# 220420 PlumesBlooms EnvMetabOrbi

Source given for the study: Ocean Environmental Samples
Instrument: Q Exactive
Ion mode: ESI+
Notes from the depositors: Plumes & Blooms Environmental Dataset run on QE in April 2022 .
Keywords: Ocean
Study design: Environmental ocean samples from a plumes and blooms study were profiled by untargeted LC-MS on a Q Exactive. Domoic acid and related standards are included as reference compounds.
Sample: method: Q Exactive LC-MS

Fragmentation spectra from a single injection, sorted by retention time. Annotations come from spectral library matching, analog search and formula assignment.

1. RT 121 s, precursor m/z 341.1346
110.0602  110 (C6H8NO+) | 111.0441  122 (C6H7O2+) | 124.0759  108 (C7H10NO+) | 152.0710  102 (C8H10NO2+ loss of C7H11NO5) | 159.0806  87 (C11H11O+ loss of C4H10N2O6) | 168.0657  96 (C8H10NO3+ loss of C7H11NO4) | 176.0708  83 (C10H10NO2+ loss of C5H11NO5) | 188.1072  86 (C12H14NO+ loss of C3H7NO6) | 190.0862  106 (C11H12NO2+ loss of C4H9NO5) | 217.0864  89 (C13H13O3+ loss of C2H8N2O4) | 218.0820  86 (C12H12NO3+ loss of C3H9NO4) | 234.1135  113 (C13H16NO3+ loss of C2H5NO4) | 236.0919  82 (C12H14NO4+ loss of C3H7NO3) | 241.0857  82 | 260.0923  120 (C14H14NO4+ loss of CH7NO3) | 261.1276  107 | 263.1009  111 | 277.1172  235 | 278.1021  312 (C14H16NO5+ loss of CH5NO2) | 279.1348  122 (C14H19N2O4+ loss of CH2O3) | 280.1189  89 (C14H18NO5+ loss of CH3NO2) | 281.1145  179 | 288.0876  135 (C15H14NO5+ loss of 2 H2O + NH3) | 295.0933  84 (C13H15N2O6+ loss of C2H6O) | 295.1291  216 (C14H19N2O5+ loss of CH2O2) | 296.1106  187 | 296.1524  114 | 305.1118  290 | 306.0994  381 | 309.1089  96 (C14H17N2O6+ loss of CH4O) | 323.0873  122 | 323.1241  917 (C15H19N2O6+ loss of H2O) | 323.1631  202 | 324.1101  788 | 324.1478  154 | 341.1358  999 (precursor)
Assignment: Ion formula C15H21N2O7+; adduct and structure open.

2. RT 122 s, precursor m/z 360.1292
86.0967  257 | 147.0806  99 (C10H11O+) | 161.0964  114 (C11H13O+ loss of C4H9NO8) | 163.0755  100 (C10H11O2+ loss of C5H11NO7) | 173.0966  100 (C12H13O+ loss of C3H9NO8) | 177.0913  110 (C11H13O2+ loss of C4H9NO7) | 185.1651  227 | 189.0912  207 (C12H13O2+ loss of C3H9NO7) | 191.0704  142 (C11H11O3+ loss of C4H11NO6) | 191.1066  102 (C12H15O2+ loss of C3H7NO7) | 193.0858  99 (C11H13O3+ loss of C4H9NO6) | 201.0911  111 (C13H13O2+ loss of C2H9NO7) | 205.0858  150 (C12H13O3+ loss of C3H9NO6) | 215.0704  115 (C13H11O3+ loss of C2H11NO6) | 215.1069  107 (C14H15O2+ loss of CH7NO7) | 217.0864  179 (C13H13O3+ loss of C2H9NO6) | 219.0651  169 (C12H11O4+ loss of C3H11NO5) | 233.0811  323 (C13H13O4+ loss of C2H9NO5) | 235.0962  193 (C13H15O4+ loss of C2H7NO5) | 243.0656  110 (C14H11O4+ loss of CH11NO5) | 243.1016  163 | 251.0908  193 (C13H15O5+ loss of C2H7NO4) | 261.0762  348 (C14H13O5+ loss of CH9NO4) | 261.1129  228 | 279.0868  494 (C14H15O6+ loss of CH7NO3) | 279.1227  243 | 289.0712  158 (C15H13O6+ loss of H9NO3) | 289.1074  281 | 297.0974  410 (C14H17O7+ loss of CH5NO2) | 307.0815  539 (C15H15O7+ loss of 2 H2O + NH3) | 307.1182  496 | 325.0549  147 | 325.0924  999 (C15H17O8+ loss of H2O + NH3) | 325.1290  410 | 343.0997  436 | 343.1443  128
Assignment: Ion formula C15H22NO9+; adduct and structure open.

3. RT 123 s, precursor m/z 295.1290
86.0965  44 (C5H12N+) | 110.0605  29 (C6H8NO+ loss of C8H11NO4) | 120.0807  22 (C8H10N+ loss of C6H9NO5) | 124.0759  26 (C7H10NO+ loss of C7H9NO4) | 136.0752  27 (C8H10NO+ loss of C6H9NO4) | 138.0914  28 (C8H12NO+ loss of C6H7NO4) | 140.0707  22 (C7H10NO2+ loss of C7H9NO3) | 150.0914  17 (C9H12NO+ loss of C5H7NO4) | 166.0865  25 (C9H12NO2+ loss of C5H7NO3) | 188.1071  35 (C12H14NO+ loss of C2H5NO4) | 189.0910  26 (C12H13O2+ loss of C2H6N2O3) | 190.0863  21 (C11H12NO2+ loss of C3H7NO3) | 192.1023  17 (C11H14NO2+ loss of C3H5NO3) | 204.1026  25 (C12H14NO2+ loss of C2H5NO3) | 206.1178  29 (C12H16NO2+ loss of C2H3NO3) | 231.1154  65 | 232.0968  54 (C13H14NO3+ loss of CH5NO2) | 233.0938  32 | 233.1289  97 (C13H17N2O2+ loss of CH2O3) | 234.1114  27 | 235.1099  38 | 236.0923  25 (C12H14NO4+ loss of C2H5NO) | 249.0868  18 (C12H13N2O4+ loss of C2H6O) | 249.1246  105 (C13H17N2O3+ loss of CH2O2) | 250.1063  48 | 251.1395  33 (C13H19N2O3+ loss of CO2) | 259.0718  19 | 259.1078  63 (C14H15N2O3+ loss of 2 H2O) | 260.0916  39 (C14H14NO4+ loss of H2O + NH3) | 263.1029  56 (C13H15N2O4+ loss of CH4O) | 277.0826  46 | 277.1186  309 (C14H17N2O4+ loss of H2O) | 277.1547  56 | 278.1036  90 (C14H16NO5+ loss of NH3) | 278.1431  23 | 295.1297  999 (precursor)
Assignment: Ion formula C14H19N2O5+; adduct and structure open.

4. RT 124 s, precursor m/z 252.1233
79.0544  37 | 81.0338  68 (C5H5O+ loss of C8H13NO3) | 97.0650  32 | 99.0443  32 | 101.0600  45 (C5H9O2+ loss of C8H9NO2) | 113.0598  238 (C6H9O2+ loss of C7H9NO2) | 125.0599  54 (C7H9O2+ loss of C6H9NO2) | 143.0704  44 (C7H11O3+ loss of C6H7NO) | 152.0710  108 (C8H10NO2+ loss of C5H8O2) | 153.0549  88 (C8H9O3+ loss of C5H9NO) | 156.1023  32 | 162.0913  59 (C10H12NO+ loss of C3H6O3) | 164.1439  38 | 171.0657  44 (C8H11O4+ loss of C5H7N) | 178.0862  39 | 185.0811  44 (C9H13O4+ loss of C4H5N) | 188.0705  31 | 188.1069  38 | 192.1015  96 (C11H14NO2+ loss of C2H4O2) | 206.0813  98 (C11H12NO3+ loss of C2H6O) | 206.1174  94 (C12H16NO2+ loss of CH2O2) | 207.0767  46 | 207.1126  58 | 216.1023  55 (C13H14NO2+ loss of 2 H2O) | 217.1073  101 | 220.0973  34 | 234.0779  127 | 234.1128  999 (C13H16NO3+ loss of H2O) | 234.1503  51 | 235.1079  89 | 252.1238  911 (precursor)
Assignment: Ion formula C13H18NO4+; adduct and structure open.

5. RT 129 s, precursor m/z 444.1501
136.0758  209 | 152.0569  746 | 165.0547  214 (C9H9O3+) | 202.0863  448 (C12H12NO2+) | 213.0910  146 (C14H13O2+) | 218.0674  234 | 227.1066  159 (C15H15O2+) | 241.0859  155 (C15H13O3+) | 248.0922  149 (C13H14NO4+ loss of C6H12O7) | 255.1020  170 (C16H15O3+ loss of C3H11NO8) | 257.0816  150 | 263.0888  973 | 271.0971  236 (C16H15O4+ loss of C3H11NO7) | 273.0763  146 | 273.1121  169 (C16H17O4+ loss of C3H9NO7) | 299.0920  316 (C17H15O5+ loss of C2H11NO6) | 301.1078  192 (C17H17O5+ loss of C2H9NO6) | 303.0873  148 (C16H15O6+ loss of C3H11NO5) | 317.1021  340 (C17H17O6+ loss of C2H9NO5) | 327.0861  190 (C18H15O6+ loss of CH11NO5) | 327.1236  158 | 335.1140  202 | 345.0972  552 (C18H17O7+ loss of CH9NO4) | 345.1345  233 | 363.0704  168 (C17H15O9+ loss of C2H11NO2) | 363.1081  605 (C18H19O8+ loss of CH7NO3) | 373.0898  343 | 373.1309  255 | 381.1212  369 | 391.1019  673 (C19H19O9+ loss of 2 H2O + NH3) | 391.1418  195 | 409.0754  177 | 409.1137  999 (C19H21O10+ loss of H2O + NH3) | 426.1542  344 | 427.1255  441 | 444.1508  230 (precursor)
Assignment: Ion formula C19H26NO11+; adduct and structure open.

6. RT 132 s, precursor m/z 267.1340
105.0700  18 (C8H9+ loss of C5H10N2O4) | 110.0601  22 (C6H8NO+ loss of C7H11NO3) | 120.0810  42 (C8H10N+ loss of C5H9NO4) | 124.0760  23 (C7H10NO+ loss of C6H9NO3) | 125.0472  28 | 133.0650  26 (C9H9O+ loss of C4H10N2O3) | 138.0915  33 (C8H12NO+ loss of C5H7NO3) | 161.0967  24 (C11H13O+ loss of C2H6N2O3) | 162.0914  19 (C10H12NO+ loss of C3H7NO3) | 166.0865  49 (C9H12NO2+ loss of C4H7NO2) | 176.0710  49 (C10H10NO2+ loss of C3H9NO2) | 176.1072  22 (C11H14NO+ loss of C2H5NO3) | 178.0863  39 (C10H12NO2+ loss of C3H7NO2) | 179.0702  22 (C10H11O3+ loss of C3H8N2O) | 203.1202  33 | 204.0660  34 (C11H10NO3+ loss of C2H9NO) | 204.1023  44 (C12H14NO2+ loss of CH5NO2) | 205.1340  27 (C12H17N2O+ loss of CH2O3) | 206.1169  24 (C12H16NO2+ loss of CH3NO2) | 207.0768  20 (C10H11N2O3+ loss of C3H8O) | 207.1145  31 | 208.0969  27 (C11H14NO3+ loss of C2H5NO) | 221.0927  32 (C11H13N2O3+ loss of C2H6O) | 221.1290  118 (C12H17N2O2+ loss of CH2O2) | 222.0760  32 (C11H12NO4+ loss of C2H7N) | 222.1122  59 (C12H16NO3+ loss of CH3NO) | 223.1080  20 (C11H15N2O3+ loss of C2H4O) | 223.1884  21 | 231.1140  78 (C13H15N2O2+ loss of 2 H2O) | 232.0970  38 (C13H14NO3+ loss of H2O + NH3) | 235.1084  44 (C12H15N2O3+ loss of CH4O) | 249.0878  175 | 249.1239  315 (C13H17N2O3+ loss of H2O) | 250.0702  26 | 250.1064  123 | 267.1347  999 (precursor)
Assignment: Ion formula C13H19N2O4+; adduct and structure open.

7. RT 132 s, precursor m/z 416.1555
99.0445  128 (C5H7O2+) | 111.0442  118 (C6H7O2+) | 201.0915  142 (C13H13O2+) | 227.1059  156 | 229.0867  145 | 243.1018  163 (C15H15O3+ loss of C3H11NO7) | 245.0802  198 | 245.1175  154 (C15H17O3+ loss of C3H9NO7) | 247.0963  146 (C14H15O4+ loss of C4H11NO6) | 255.1033  151 | 257.0812  175 (C15H13O4+ loss of C3H13NO6) | 271.0973  265 (C16H15O4+ loss of C2H11NO6) | 273.0764  140 (C15H13O5+ loss of C3H13NO5) | 273.1124  214 (C16H17O4+ loss of C2H9NO6) | 275.0919  160 (C15H15O5+ loss of C3H11NO5) | 289.0715  176 (C15H13O6+ loss of C3H13NO4) | 289.1075  253 (C16H17O5+ loss of C2H9NO5) | 299.0919  269 (C17H15O5+ loss of CH11NO5) | 303.0869  121 (C16H15O6+ loss of C2H11NO4) | 317.0657  172 (C16H13O7+ loss of C2H13NO3) | 317.1023  535 (C17H17O6+ loss of CH9NO4) | 317.1386  163 | 321.0952  136 | 335.0761  333 (C16H15O8+ loss of C2H11NO2) | 335.1132  555 (C17H19O7+ loss of CH7NO3) | 345.0972  393 (C18H17O7+ loss of H9NO3) | 345.1339  181 | 353.0864  275 (C16H17O9+ loss of C2H9NO) | 353.1237  276 (C17H21O8+ loss of CH5NO2) | 363.0701  266 | 363.1081  715 (C18H19O8+ loss of 2 H2O + NH3) | 363.1451  194 | 381.0801  408 | 381.1195  999 (C18H21O9+ loss of H2O + NH3) | 399.0905  140 | 399.1344  456
Assignment: Likely formula C18H22O10 ([M+NH4]+, ion C18H26NO10+).

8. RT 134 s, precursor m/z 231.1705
86.0966  999 (C5H12N+ loss of C6H11NO3) | 100.0758  37 | 111.0443  51 (C6H7O2+ loss of C5H16N2O) | 128.0707  64 (C6H10NO2+ loss of C5H13NO) | 132.1020  88 (C6H14NO2+ loss of C5H9NO) | 145.0972  41 (C6H13N2O2+ loss of C5H10O) | 168.1385  50 (C10H18NO+ loss of CH5NO2) | 185.1650  65 (C10H21N2O+ loss of CH2O2) | 186.1135  36 | 186.1490  69 (C10H20NO2+ loss of CH3NO) | 196.1334  138 (C11H18NO2+ loss of H2O + NH3) | 214.1439  323 (C11H20NO3+ loss of NH3) | 231.1714  167 (precursor)
Assignment: Likely formula C11H22N2O3 ([M+H]+, ion C11H23N2O3+). Likely class: Carboxylic acids and derivatives.

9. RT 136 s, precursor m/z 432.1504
201.0907  152 (C13H13O2+) | 215.1072  145 (C14H15O2+) | 217.0867  211 (C13H13O3+) | 227.1073  158 (C15H15O2+) | 241.0869  175 (C15H13O3+ loss of C3H13NO8) | 243.1027  208 (C15H15O3+ loss of C3H11NO8) | 245.0814  193 | 247.0963  167 (C14H15O4+ loss of C4H11NO7) | 259.0972  217 (C15H15O4+ loss of C3H11NO7) | 261.1123  153 (C15H17O4+ loss of C3H9NO7) | 271.0969  170 (C16H15O4+ loss of C2H11NO7) | 273.0765  220 (C15H13O5+ loss of C3H13NO6) | 287.0916  383 (C16H15O5+ loss of C2H11NO6) | 289.1075  201 (C16H17O5+ loss of C2H9NO6) | 291.0870  195 (C15H15O6+ loss of C3H11NO5) | 305.1022  382 (C16H17O6+ loss of C2H9NO5) | 309.0975  163 (C15H17O7+ loss of C3H9NO4) | 315.0867  315 (C17H15O6+ loss of CH11NO5) | 315.1236  217 | 317.1035  157 | 319.0821  144 (C16H15O7+ loss of C2H11NO4) | 333.0972  628 (C17H17O7+ loss of CH9NO4) | 333.1332  195 | 343.0821  150 (C18H15O7+ loss of H11NO4) | 351.0704  269 (C16H15O9+ loss of C2H11NO2) | 351.1078  777 (C17H19O8+ loss of CH7NO3) | 355.1027  170 (C16H19O9+ loss of C2H7NO2) | 361.0916  531 (C18H17O8+ loss of H9NO3) | 361.1302  226 | 369.1187  397 (C17H21O9+ loss of CH5NO2) | 379.0633  148 | 379.1030  879 (C18H19O9+ loss of 2 H2O + NH3) | 379.1406  247 | 397.0746  142 | 397.1129  999 (C18H21O10+ loss of H2O + NH3) | 415.1197  280
Assignment: Likely formula C18H22O11 ([M+NH4]+, ion C18H26NO11+).

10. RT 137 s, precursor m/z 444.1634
84.0447  97 (C4H6NO+) | 123.0441  51 (C7H7O2+) | 136.0759  148 (C8H10NO+) | 147.0444  43 (C9H7O2+) | 152.0569  696 (C5H6N5O+) | 165.0549  137 (C9H9O3+) | 182.0814  95 (C9H12NO3+) | 190.0725  36 | 192.0514  36 | 201.1024  35 | 202.0865  425 (C12H12NO2+) | 218.0673  201 (C9H8N5O2+) | 236.0778  56 (C9H10N5O3+) | 246.0626  149 (C10H8N5O3+ loss of C9H14N2O3) | 247.1093  89 | 248.0922  149 (C13H14NO4+ loss of C6H8N6O2) | 255.1020  32 | 263.0891  999 (C10H11N6O3+ loss of C9H11NO3) | 271.0966  47 | 299.0920  53 | 317.1027  57 | 327.0923  41 | 327.1173  40 | 345.0977  109 (C17H11N7O2+•) | 345.1341  41 | 363.0701  35 | 363.1086  139 | 373.0890  66 (C15H13N6O6+ loss of C4H9N) | 373.1327  48 | 381.1208  78 | 391.1012  154 | 391.1415  46 | 408.1350  41 | 409.1130  179 | 426.1524  266 (C19H20N7O5+ loss of H2O) | 427.1266  110
Assignment: Likely formula C19H21N7O6 ([M+H]+, ion C19H22N7O6+). Likely class: Carboxylic acids and derivatives.

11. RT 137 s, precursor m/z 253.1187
87.0442  81 (C4H7O2+ loss of C8H10N2O2) | 89.0598  126 (C4H9O2+ loss of C8H8N2O2) | 95.0493  162 (C6H7O+ loss of C6H10N2O3) | 103.0391  215 (C4H7O3+ loss of C8H10N2O) | 110.0601  34 (C6H8NO+ loss of C6H9NO3) | 120.0809  144 (C8H10N+ loss of C4H7NO4) | 121.0863  39 | 122.0601  37 (C7H8NO+ loss of C5H9NO3) | 124.0759  112 (C7H10NO+ loss of C5H7NO3) | 131.0703  46 (C6H11O3+ loss of C6H6N2O) | 133.0859  76 (C6H13O3+ loss of C6H4N2O) | 147.0806  35 (C10H11O+ loss of C2H6N2O3) | 162.0916  67 (C10H12NO+ loss of C2H5NO3) | 164.0704  35 (C9H10NO2+ loss of C3H7NO2) | 164.1072  51 (C10H14NO+ loss of C2H3NO3) | 165.1026  55 (C9H13N2O+ loss of C3H4O3) | 166.0864  207 (C9H12NO2+ loss of C3H5NO2) | 180.1016  64 (C10H14NO2+ loss of C2H3NO2) | 190.0860  59 (C11H12NO2+ loss of CH5NO2) | 191.1183  50 (C11H15N2O+ loss of CH2O3) | 192.1022  55 (C11H14NO2+ loss of CH3NO2) | 193.0983  46 (C10H13N2O2+ loss of C2H4O2) | 194.0809  42 (C10H12NO3+ loss of C2H5NO) | 197.1171  46 (C11H17O3+ loss of CN2O) | 207.1126  150 (C11H15N2O2+ loss of CH2O2) | 208.0967  109 (C11H14NO3+ loss of CH3NO) | 209.1288  83 (C11H17N2O2+ loss of CO2) | 218.0820  47 (C12H12NO3+ loss of H2O + NH3) | 221.0912  39 | 225.1234  40 (C11H17N2O3+ loss of CO) | 235.0757  66 | 235.1087  272 (C12H15N2O3+ loss of H2O) | 235.1453  93 | 236.0916  165 (C12H14NO4+ loss of NH3) | 236.1262  36 | 253.1190  999 (precursor)
Assignment: Likely formula C12H16N2O4 ([M+H]+, ion C12H17N2O4+).

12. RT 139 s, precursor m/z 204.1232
81.0701  84 (C6H9+ loss of C3H9NO4) | 83.0494  91 (C5H7O+ loss of C4H11NO3) | 88.0759  142 | 95.0493  37 | 95.0856  32 | 96.0445  34 | 97.0650  146 (C6H9O+ loss of C3H9NO3) | 98.0602  45 | 99.0806  47 (C6H11O+ loss of C3H7NO3) | 101.0600  44 (C5H9O2+ loss of C4H9NO2) | 109.0650  104 (C7H9O+ loss of C2H9NO3) | 111.0680  75 | 112.0758  85 | 115.0755  73 (C6H11O2+ loss of C3H7NO2) | 123.0806  38 | 126.0915  999 | 127.0754  82 (C7H11O2+ loss of C2H7NO2) | 128.1071  81 | 129.0912  230 (C7H13O2+ loss of C2H5NO2) | 130.0864  53 | 140.0706  62 | 141.0911  196 (C8H13O2+ loss of CH5NO2) | 144.1022  50 | 151.0755  42 (C9H11O2+ loss of 2 H2O + NH3) | 154.0865  819 (C8H12NO2+ loss of CH6O2) | 158.1178  173 (C8H16NO2+ loss of CH2O2) | 169.0862  213 (C9H13O3+ loss of H2O + NH3) | 172.0974  65 (C8H14NO3+ loss of CH4O) | 186.1135  93 (C9H16NO3+ loss of H2O) | 187.0968  97 (C9H15O4+ loss of NH3) | 204.1229  380 (precursor)
Assignment: Ion formula C9H18NO4+; adduct and structure open.

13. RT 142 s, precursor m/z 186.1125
83.0493  30 | 85.0650  110 (C5H9O+ loss of C4H7NO2) | 93.0700  71 (C7H9+ loss of C2H7NO3) | 109.0651  53 (C7H9O+ loss of C2H7NO2) | 111.0806  598 (C7H11O+ loss of C2H5NO2) | 113.0599  80 (C6H9O2+ loss of C3H7NO) | 123.0806  58 (C8H11O+ loss of CH5NO2) | 126.0551  48 (C6H8NO2+ loss of C3H8O) | 126.0915  114 (C7H12NO+ loss of C2H4O2) | 127.0755  39 | 137.0599  214 (C8H9O2+ loss of CH7NO) | 140.0702  43 (C7H10NO2+ loss of C2H6O) | 151.0757  81 (C9H11O2+ loss of H2O + NH3) | 154.0863  34 | 155.0704  160 (C8H11O3+ loss of CH5N) | 168.0214  243 | 168.0658  46 | 168.1021  981 (C9H14NO2+ loss of H2O) | 169.0862  31 | 186.1128  999 (precursor)
Assignment: Ion formula C9H16NO3+; adduct and structure open.

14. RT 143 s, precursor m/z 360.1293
86.0967  241 | 147.0806  121 (C10H11O+) | 161.0965  111 (C11H13O+ loss of C4H9NO8) | 163.0759  134 (C10H11O2+ loss of C5H11NO7) | 173.0963  118 (C12H13O+ loss of C3H9NO8) | 177.0915  137 (C11H13O2+ loss of C4H9NO7) | 187.0755  115 (C12H11O2+ loss of C3H11NO7) | 189.0911  182 (C12H13O2+ loss of C3H9NO7) | 191.0704  148 (C11H11O3+ loss of C4H11NO6) | 201.0912  159 (C13H13O2+ loss of C2H9NO7) | 205.0861  183 (C12H13O3+ loss of C3H9NO6) | 215.0710  130 (C13H11O3+ loss of C2H11NO6) | 215.1076  152 (C14H15O2+ loss of CH7NO7) | 217.0872  157 | 219.0661  163 (C12H11O4+ loss of C3H11NO5) | 219.1017  159 (C13H15O3+ loss of C2H7NO6) | 233.0813  328 (C13H13O4+ loss of C2H9NO5) | 233.1172  151 (C14H17O3+ loss of CH5NO6) | 235.0957  110 | 237.0758  131 (C12H13O5+ loss of C3H9NO4) | 243.1019  177 | 247.0971  118 (C14H15O4+ loss of CH7NO5) | 251.0917  220 (C13H15O5+ loss of C2H7NO4) | 261.0762  368 (C14H13O5+ loss of CH9NO4) | 261.1125  401 | 279.0866  557 (C14H15O6+ loss of CH7NO3) | 279.1226  255 | 289.0717  210 (C15H13O6+ loss of H9NO3) | 289.1077  354 | 297.0976  437 (C14H17O7+ loss of CH5NO2) | 307.0814  566 (C15H15O7+ loss of 2 H2O + NH3) | 307.1178  562 | 325.0923  999 (C15H17O8+ loss of H2O + NH3) | 325.1285  516 | 343.1031  460 (C15H19O9+ loss of NH3) | 343.1386  239
Assignment: Ion formula C15H22NO9+; adduct and structure open.

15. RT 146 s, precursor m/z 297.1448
98.0605  39 (C5H8NO+ loss of C9H13NO4) | 110.0602  101 (C6H8NO+ loss of C8H13NO4) | 119.0857  45 (C9H11+ loss of C5H10N2O5) | 124.0760  76 (C7H10NO+ loss of C7H11NO4) | 136.0758  44 (C8H10NO+ loss of C6H11NO4) | 140.0711  39 (C7H10NO2+ loss of C7H11NO3) | 147.0804  39 (C10H11O+ loss of C4H10N2O4) | 162.0916  45 (C10H12NO+ loss of C4H9NO4) | 178.0862  44 (C10H12NO2+ loss of C4H9NO3) | 188.1071  55 (C12H14NO+ loss of C2H7NO4) | 190.0863  56 (C11H12NO2+ loss of C3H9NO3) | 190.1226  99 (C12H16NO+ loss of C2H5NO4) | 192.1009  45 | 206.1172  44 (C12H16NO2+ loss of C2H5NO3) | 207.1156  41 | 208.0970  64 (C11H14NO3+ loss of C3H7NO2) | 216.1025  38 (C13H14NO2+ loss of CH7NO3) | 220.0968  41 (C12H14NO3+ loss of C2H7NO2) | 233.1299  157 | 234.1125  117 (C13H16NO3+ loss of CH5NO2) | 236.1287  50 (C13H18NO3+ loss of CH3NO2) | 237.1244  61 (C12H17N2O3+ loss of C2H4O2) | 238.1076  41 (C12H16NO4+ loss of C2H5NO) | 238.1438  44 (C13H20NO3+ loss of CHNO2) | 251.1058  81 | 251.1401  106 (C13H19N2O3+ loss of CH2O2) | 252.0861  53 (C12H14NO5+ loss of C2H7N) | 252.1217  70 | 261.1220  93 | 262.0717  40 | 262.1079  113 (C14H16NO4+ loss of H2O + NH3) | 279.0981  166 | 279.1341  388 (C14H19N2O4+ loss of H2O) | 280.0822  70 | 280.1187  300 (C14H18NO5+ loss of NH3) | 297.1457  999 (precursor)
Assignment: Ion formula C14H21N2O5+; adduct and structure open.

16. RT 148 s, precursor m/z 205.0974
118.0653  86 (C8H8N+ loss of C3H5NO2) | 132.0809  40 (C9H10N+ loss of C2H3NO2) | 144.0810  124 (C10H10N+ loss of CH3NO2) | 146.0602  742 (C9H8NO+ loss of C2H5NO) | 159.0919  85 (C10H11N2+ loss of CH2O2) | 170.0602  40 (C11H8NO+ loss of H2O + NH3) | 188.0708  999 (C11H10NO2+ loss of NH3) | 205.0975  128 (precursor)
Assignment: [M+H]+ of Tryptophan (C11H12N2O2); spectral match. c1cccc2[nH]cc(CC(N)C(=O)O)c12 Alternative with the same formula: O=C(O)CNCc1c[nH]c2ccccc12.

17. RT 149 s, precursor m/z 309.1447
110.0604  29 (C6H8NO+ loss of C9H13NO4) | 120.0812  27 (C8H10N+ loss of C7H11NO5) | 124.0759  56 (C7H10NO+ loss of C8H11NO4) | 157.1015  30 (C12H13+ loss of C3H8N2O5) | 176.1075  26 (C11H14NO+ loss of C4H7NO4) | 202.0864  32 (C12H12NO2+ loss of C3H9NO3) | 204.1020  30 (C12H14NO2+ loss of C3H7NO3) | 218.1172  31 (C13H16NO2+ loss of C2H5NO3) | 219.1153  31 | 220.0967  38 (C12H14NO3+ loss of C3H7NO2) | 228.1015  26 (C14H14NO2+ loss of CH7NO3) | 232.0967  32 (C13H14NO3+ loss of C2H7NO2) | 235.1093  24 | 245.0914  29 (C13H13N2O3+ loss of C2H8O2) | 245.1317  45 | 246.0755  32 (C13H12NO4+ loss of C2H9NO) | 246.1125  62 (C14H16NO3+ loss of CH5NO2) | 247.1111  26 | 247.1451  63 (C14H19N2O2+ loss of CH2O3) | 248.1289  31 (C14H18NO3+ loss of CH3NO2) | 249.1248  51 | 259.1075  32 (C14H15N2O3+ loss of CH6O2) | 263.1051  45 | 263.1389  73 (C14H19N2O3+ loss of CH2O2) | 264.1217  55 | 265.1206  29 | 265.1525  26 | 273.0870  44 | 273.1235  85 (C15H17N2O3+ loss of 2 H2O) | 274.1081  50 (C15H16NO4+ loss of H2O + NH3) | 277.1186  80 (C14H17N2O4+ loss of CH4O) | 291.0981  182 | 291.1345  359 (C15H19N2O4+ loss of H2O) | 292.0829  44 | 292.1201  124 | 309.1456  999 (precursor)
Assignment: Ion formula C15H21N2O5+; adduct and structure open.

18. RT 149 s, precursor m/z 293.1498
99.0442  12 (C5H7O2+ loss of C10H14N2O2) | 110.0603  16 (C6H8NO+ loss of C9H13NO3) | 124.0758  22 (C7H10NO+ loss of C8H11NO3) | 125.0602  24 (C7H9O2+ loss of C8H12N2O2) | 136.0757  15 (C8H10NO+ loss of C7H11NO3) | 157.0863  88 (C8H13O3+ loss of C7H8N2O) | 162.0917  11 (C10H12NO+ loss of C5H9NO3) | 176.1073  11 (C11H14NO+ loss of C4H7NO3) | 202.0864  14 (C12H12NO2+ loss of C3H9NO2) | 205.0979  23 (C11H13N2O2+ loss of C4H8O2) | 216.1232  42 (C10H18NO4+ loss of C5H3N) | 229.0967  12 (C13H13N2O2+ loss of C2H8O2) | 229.1332  12 (C14H17N2O+ loss of CH2O2 + H2O) | 230.0813  20 (C13H12NO3+ loss of C2H9NO) | 230.1180  14 (C14H16NO2+ loss of CH5NO2) | 231.1142  25 | 231.1490  31 (C14H19N2O+ loss of CH2O3) | 233.0944  19 | 233.1302  14 | 247.1078  47 (C13H15N2O3+ loss of C2H6O) | 247.1444  55 (C14H19N2O2+ loss of CH2O2) | 248.0914  22 (C13H14NO4+ loss of C2H7N) | 248.1269  15 | 249.1238  15 (C13H17N2O3+ loss of C2H4O) | 249.1612  14 | 257.1285  30 (C15H17N2O2+ loss of 2 H2O) | 258.0769  15 | 258.1137  16 (C15H16NO3+ loss of H2O + NH3) | 261.0854  14 | 261.1232  30 (C14H17N2O3+ loss of CH4O) | 265.1212  13 | 275.1033  97 | 275.1394  233 (C15H19N2O3+ loss of H2O) | 276.0872  24 | 276.1257  33 | 293.1509  999 (precursor)
Assignment: Ion formula C15H21N2O4+; adduct and structure open.
